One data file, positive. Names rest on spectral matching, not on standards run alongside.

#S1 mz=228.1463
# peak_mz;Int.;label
70.0656;11;C4H8N+
72.0812;5;C4H10N+
84.0811;5;C5H10N+
86.0967;11;C5H12N+
129.1025;12;C6H13N2O+ loss of C3H5N3O
141.1025;20;C7H13N2O+ loss of C2H5N3O
163.9406;6;
169.0975;94;C8H13N2O2+ loss of CH5N3
211.1195;15;C9H15N4O2+ loss of NH3
228.1460;100;precursor
Assignment: Likely formula C9H17N5O2 ([M+H]+, ion C9H18N5O2+). tR 0.6 min.
Structure candidates for C9H17N5O2 [M+H]+, most likely first: CC1NC(=O)C(CCCNC(=N)N)NC1=O (in silico) (0.13); other (0.87)

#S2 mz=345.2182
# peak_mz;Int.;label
70.0656;88;C4H8N+
72.0812;100;C4H10N+
86.0966;98;C5H12N+
110.0714;20;
116.0708;13;C5H10NO2+
129.1024;37;C6H13N2O+
143.1181;56;C7H15N2O+
171.1130;17;C8H15N2O2+
175.1079;25;C7H15N2O3+
187.1080;12;C8H15N2O3+
Assignment: Level 4: C20H28N2O3 | [M+H]+. tR 0.6 min.

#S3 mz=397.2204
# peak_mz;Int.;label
86.0968;6;C5H12N+
110.0715;100;C5H8N3+
143.1179;17;C7H15N2O+
156.0768;6;C6H10N3O2+
209.1034;17;C9H13N4O2+
227.1142;54;C9H15N4O3+
290.1619;18;C14H20N5O2+
308.1722;18;C14H22N5O3+ loss of C3H7NO2
362.1828;5;C17H24N5O4+ loss of H2O + NH3
397.2207;28;precursor
Assignment: Likely formula C17H28N6O5 ([M+H]+, ion C17H29N6O5+). Likely class: Polypeptides. tR 0.9 min.
Structure candidates for C17H28N6O5 [M+H]+, most likely first: CC(C)CC(NC(=O)CN)C(=O)NC(Cc1cnc[nH]1)C(=O)NC(C)C(=O)O (in silico) (0.12); CCC(C)C(NC(=O)CN)C(=O)NC(Cc1cnc[nH]1)C(=O)NC(C)C(=O)O (in silico) (0.10); other (0.78)

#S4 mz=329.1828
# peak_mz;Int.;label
70.0656;67;C4H8N+
72.0812;29;C4H10N+
86.0968;6;C5H12N+
127.0868;75;C6H11N2O+
155.0818;100;C7H11N2O2+
173.0925;9;C7H13N2O3+
175.1076;6;C7H15N2O3+
226.1556;10;C11H20N3O2+
254.1501;21;C12H20N3O3+ loss of C2H5NO2
329.1832;23;precursor
Assignment: Likely formula C14H24N4O5 ([M+H]+, ion C14H25N4O5+). tR 1.0 min.
Structure candidates for C14H24N4O5 [M+H]+, most likely first: CC(C)C(NC(=O)C1CCCN1C(=O)CN)C(=O)NCC(=O)O (in silico) (0.20); other (0.80)

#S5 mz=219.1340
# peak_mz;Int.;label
60.0450;100;C2H6NO+
86.0967;63;C5H12N+
87.0559;5;C3H7N2O+
128.9509;6;
132.1022;98;C6H14NO2+ loss of C3H5NO2
171.0775;6;
172.9530;7;
173.1288;63;C8H17N2O2+ loss of CH2O2
201.1236;12;C9H17N2O3+ loss of H2O
219.1346;31;precursor
Assignment: C9H18N2O4, seen as [M+H]+. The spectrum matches Serylleucine, CC(C)CC(NC(=O)C(N)CO)C(=O)O (MSI level 2). No standard was run, so an isomer is possible. Belongs to Organic acids and derivatives / Carboxylic acids and derivatives. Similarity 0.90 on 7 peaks. tR 1.0 min.

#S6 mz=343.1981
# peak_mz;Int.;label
70.0656;73;C4H8N+
72.0812;13;C4H10N+
86.0966;11;C5H12N+
127.0868;17;C6H11N2O+
155.0817;20;C7H11N2O2+
187.1080;100;C8H15N2O3+
215.1397;10;C10H19N2O3+
230.1144;7;C9H16N3O4+
244.1298;30;C10H18N3O4+ loss of C5H9NO
343.1980;16;precursor
Assignment: Likely formula C15H26N4O5 ([M+H]+, ion C15H27N4O5+). Likely class: Polypeptides. tR 1.1 min.
Structure candidates for C15H26N4O5 [M+H]+, most likely first: CC(NC(=O)C1CCCN1C(=O)CNC(=O)C(N)C(C)C)C(=O)O (in silico) (0.23); other (0.77)

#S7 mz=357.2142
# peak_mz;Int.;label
70.0655;50;C4H8N+
86.0966;100;C5H12N+
131.1181;21;C6H15N2O+
147.0763;15;C5H11N2O3+
155.0817;20;C7H11N2O2+
183.1499;8;C10H19N2O+
225.1233;8;C11H17N2O3+
242.1506;35;C11H20N3O3+
244.1297;36;C10H18N3O4+
357.2137;24;precursor
Assignment: Likely formula C16H28N4O5 ([M+H]+, ion C16H29N4O5+). Likely class: Carboxylic acids and derivatives. tR 1.2 min.
Structure candidates for C16H28N4O5 [M+H]+, most likely first: Ile-Gln-Pro, CCC(C)C(N)C(=O)NC(CCC(N)=O)C(=O)N1CCCC1C(=O)O (0.29); Leu-Gln-Pro, CC(C)CC(N)C(=O)NC(CCC(N)=O)C(=O)N1CCCC1C(=O)O (0.06); other (0.65)

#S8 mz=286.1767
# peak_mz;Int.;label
70.0656;82;C4H8N+
72.0812;14;C4H10N+
84.0811;5;C5H10N+
86.0967;14;C5H12N+
116.0708;34;C5H10NO2+
127.0868;100;C6H11N2O+
143.1182;17;C7H15N2O+
155.0818;56;C7H11N2O2+
229.1552;20;C11H21N2O3+ loss of C2H3NO
286.1768;18;precursor
Assignment: Likely formula C13H23N3O4 ([M+H]+, ion C13H24N3O4+). tR 1.3 min.
Structure candidates for C13H23N3O4 [M+H]+, most likely first: Gly-Pro-Ile, CCC(C)C(NC(=O)C1CCCN1C(=O)CN)C(=O)O (0.16); Gly-Pro-Leu, CC(C)CC(NC(=O)C1CCCN1C(=O)CN)C(=O)O (0.10); other (0.74)

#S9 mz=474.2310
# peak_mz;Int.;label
70.0655;29;C4H8N+
86.0604;20;C4H8NO+
116.0716;8;C5H10NO2+
129.1033;9;C6H13N2O+
143.0828;12;C6H11N2O2+
158.0932;8;C6H12N3O2+
171.0762;18;C7H11N2O3+
175.1196;35;C6H15N4O2+
300.1205;8;C12H18N3O6+
474.2310;100;precursor
Assignment: Likely formula C18H31N7O8 ([M+H]+, ion C18H32N7O8+). Likely class: Polypeptides. tR 1.4 min.

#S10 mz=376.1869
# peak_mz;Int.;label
56.0501;5;C3H6N+
70.0656;100;C4H8N+
116.0707;24;C5H10NO2+
136.0760;18;C8H10NO+
233.1289;70;C13H17N2O2+
261.1238;38;C14H17N2O3+
279.1339;7;C14H19N2O4+ loss of C5H7NO
307.0391;4;
312.1925;5;
376.1907;10;precursor
Assignment: Likely formula C19H25N3O5 ([M+H]+, ion C19H26N3O5+). tR 1.5 min.
Structure candidates for C19H25N3O5 [M+H]+, most likely first: Pro-Tyr-Pro, O=C(NC(Cc1ccc(O)cc1)C(=O)N1CCCC1C(=O)O)C1CCCN1 (0.46); Tyr-Pro-Pro, NC(Cc1ccc(O)cc1)C(=O)N1CCCC1C(=O)N1CCCC1C(=O)O (0.06); other (0.48)

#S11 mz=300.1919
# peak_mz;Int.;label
70.0656;100;C4H8N+
72.0812;5;C4H10N+
84.0810;4;C5H10N+
86.0966;15;C5H12N+
116.0707;37;C5H10NO2+
141.1026;38;C7H13N2O+
157.1335;9;C8H17N2O+
169.0975;34;C8H13N2O2+
203.1399;7;C9H19N2O3+ loss of C5H7NO
300.1925;16;precursor
Assignment: Likely formula C14H25N3O4 ([M+H]+, ion C14H26N3O4+). tR 1.6 min.
Structure candidates for C14H25N3O4 [M+H]+, most likely first: Ala-Ile-Pro, CCC(C)C(NC(=O)C(C)N)C(=O)N1CCCC1C(=O)O (0.21); Ala-Leu-Pro, CC(C)CC(NC(=O)C(C)N)C(=O)N1CCCC1C(=O)O (0.07); other (0.72)

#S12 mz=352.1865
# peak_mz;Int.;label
70.0656;19;C4H8N+
72.0812;47;C4H10N+
86.0967;21;C5H12N+
120.0810;21;C8H10N+
136.0760;79;C8H10NO+
159.1132;94;C7H15N2O2+
166.0866;25;C9H12NO2+
187.1081;37;C8H15N2O3+
193.0975;100;C10H13N2O2+
221.0927;16;C11H13N2O3+
Assignment: Likely formula C17H25N3O5 ([M+H]+, ion C17H26N3O5+). tR 3.5 min.
Structure candidates for C17H25N3O5 [M+H]+, most likely first: Gly-Tyr-Ile, CCC(C)C(NC(=O)C(Cc1ccc(O)cc1)NC(=O)CN)C(=O)O (0.12); Gly-Tyr-Leu, CC(C)CC(NC(=O)C(Cc1ccc(O)cc1)NC(=O)CN)C(=O)O (0.10); other (0.78)

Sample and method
Source: Roseburia hominis
Instrument: Q Exactive
Preparation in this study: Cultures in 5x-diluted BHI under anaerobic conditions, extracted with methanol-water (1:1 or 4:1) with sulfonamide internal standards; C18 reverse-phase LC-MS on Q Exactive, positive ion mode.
Extract: methanol-water (1:1)
Setting: anaerobic culture
Medium: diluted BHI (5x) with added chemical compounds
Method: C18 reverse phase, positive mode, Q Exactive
Time: 48 h
Study: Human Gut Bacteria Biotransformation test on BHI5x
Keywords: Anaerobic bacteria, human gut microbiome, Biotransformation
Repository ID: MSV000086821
